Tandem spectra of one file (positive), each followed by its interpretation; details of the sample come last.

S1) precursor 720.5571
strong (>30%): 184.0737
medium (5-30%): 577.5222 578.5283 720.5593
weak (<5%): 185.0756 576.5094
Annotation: Fragments are those of a phosphatidylcholine. Mass fits PC 31:0, C39H78NO8P, as [M+H]+. Elutes at 9.7 min.
Peaks: 184.0737 C5H15NO4P+; 576.5094 C33H71NO4P+; 578.5283 C33H73NO4P+; 720.5593 C39H79NO8P+ precursor

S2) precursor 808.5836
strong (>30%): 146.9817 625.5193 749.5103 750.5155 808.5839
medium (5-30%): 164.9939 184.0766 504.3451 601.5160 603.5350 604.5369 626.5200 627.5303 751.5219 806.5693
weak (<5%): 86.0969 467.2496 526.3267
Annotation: Composition C44H84NNaO8P+; not identified further. Elutes at 9.4 min.
Peaks: 86.0969 C5H12N+; 146.9817 C2H5NaO4P+; 184.0766 C12H10NO+; 504.3451 C26H51NO6P+; 627.5303 C39H72NaO4+; 749.5103 C41H75NaO8P+ (loss of C3H9N); 750.5155 C41H76NaO8P+•; 751.5219 C41H77NaO8P+ (loss of C3H7N); 808.5839 C44H84NNaO8P+ precursor

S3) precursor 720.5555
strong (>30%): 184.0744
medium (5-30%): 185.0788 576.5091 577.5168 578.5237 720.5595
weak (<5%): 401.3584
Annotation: phosphatidylcholine; PC 31:0; C39H78NO8P; [M+H]+. Elutes at 9.6 min.
Peaks: 576.5091 C33H71NO4P+; 577.5168 C37H69O4+; 578.5237 C33H73NO4P+; 720.5595 C39H79NO8P+ precursor

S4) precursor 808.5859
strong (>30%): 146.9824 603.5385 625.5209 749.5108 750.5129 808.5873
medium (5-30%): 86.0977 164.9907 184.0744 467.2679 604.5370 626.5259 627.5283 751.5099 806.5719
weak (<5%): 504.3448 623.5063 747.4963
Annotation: Composition C44H84NNaO8P+; not identified further. Elutes at 9.5 min.
Peaks: 146.9824 C2H5NaO4P+; 603.5385 C42H69NO+•; 623.5063 C41H67O4+; 625.5209 C41H69O4+; 749.5108 C41H75NaO8P+ (loss of C3H9N); 808.5873 C44H84NNaO8P+ precursor

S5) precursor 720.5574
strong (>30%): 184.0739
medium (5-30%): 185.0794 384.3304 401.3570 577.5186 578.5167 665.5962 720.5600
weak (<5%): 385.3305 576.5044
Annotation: PC 31:0, C39H78NO8P, [M+H]+; phosphatidylcholine by its class-specific fragments. Elutes at 9.6 min.
Peaks: 184.0739 C5H15NO4P+; 385.3305 C23H45O4+; 577.5186 C37H69O4+; 578.5167 C36H68NO4+; 720.5600 C39H79NO8P+ precursor

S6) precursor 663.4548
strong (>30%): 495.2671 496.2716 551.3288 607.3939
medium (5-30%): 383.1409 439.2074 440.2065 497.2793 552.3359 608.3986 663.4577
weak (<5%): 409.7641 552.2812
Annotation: Tris(2,4-di-tert-butylphenyl)phosphate, C42H63O4P, [M+H]+, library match (level 2). SMILES CC(C)(C)c1ccc(OP(=O)(Oc2ccc(C(C)(C)C)cc2C(C)(C)C)Oc2ccc(C(C)(C)C)cc2C(C)(C)C)c(C(C)(C)C)c1. Elutes at 11.8 min.
Peaks: 383.1409 C22H24O4P+; 495.2671 C30H40O4P+; 551.3288 C34H48O4P+; 552.3359 C34H49O4P+•; 607.3939 C38H56O4P+ (loss of C4H8); 663.4577 C42H64O4P+ precursor

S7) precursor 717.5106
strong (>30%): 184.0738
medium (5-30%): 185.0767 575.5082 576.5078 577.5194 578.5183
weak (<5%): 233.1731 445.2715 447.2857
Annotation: Unassigned. Elutes at 9.7 min.

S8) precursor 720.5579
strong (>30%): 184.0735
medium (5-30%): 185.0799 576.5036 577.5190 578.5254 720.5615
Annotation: Lipid: PC 31:0 (C39H78NO8P, [M+H]+). Elutes at 9.6 min.
Peaks: 184.0735 C5H15NO4P+; 185.0799 C9H13O4+; 577.5190 C37H69O4+; 720.5615 C39H79NO8P+ precursor

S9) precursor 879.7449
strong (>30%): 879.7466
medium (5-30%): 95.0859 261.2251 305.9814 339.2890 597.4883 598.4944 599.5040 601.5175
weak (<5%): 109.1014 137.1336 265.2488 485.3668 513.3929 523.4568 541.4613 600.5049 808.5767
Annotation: Ion C57H99O6+, likely [M+H]+ of C57H98O6; structure open. Class: Glycerolipids. Elutes at 10.1 min.
Peaks: 95.0859 C7H11+; 109.1014 C8H13+; 339.2890 C21H39O3+; 513.3929 C33H53O4+; 541.4613 C36H61O3+; 597.4883 C39H65O4+; 599.5040 C39H67O4+; 601.5175 C39H69O4+; 879.7466 C57H99O6+ precursor

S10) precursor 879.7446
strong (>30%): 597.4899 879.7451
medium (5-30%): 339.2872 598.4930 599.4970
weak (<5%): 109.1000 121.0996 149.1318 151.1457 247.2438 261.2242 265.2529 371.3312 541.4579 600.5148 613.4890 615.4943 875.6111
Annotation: Best ion formula, uncertain: C57H99O6+. Elutes at 10.7 min.
Peaks: 149.1318 C11H17+; 265.2529 C18H33O+; 371.3312 C26H43O+; 597.4899 C39H65O4+; 879.7451 C57H99O6+ precursor

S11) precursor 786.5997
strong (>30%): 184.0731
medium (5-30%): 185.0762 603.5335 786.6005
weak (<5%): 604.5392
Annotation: Level 3: PC 36:2 | C44H84NO8P | [M+H]+. Elutes at 13.1 min.
Peaks: 184.0731 C5H15NO4P+; 603.5335 C39H71O4+; 786.6005 C44H85NO8P+ precursor

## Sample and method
Instrument: maXis
Run details: run type: blank; method: C18 RP-UHPLC, positive mode, maXis Impact
Project: GFOP - Food - Plate8 normalLQ
MassIVE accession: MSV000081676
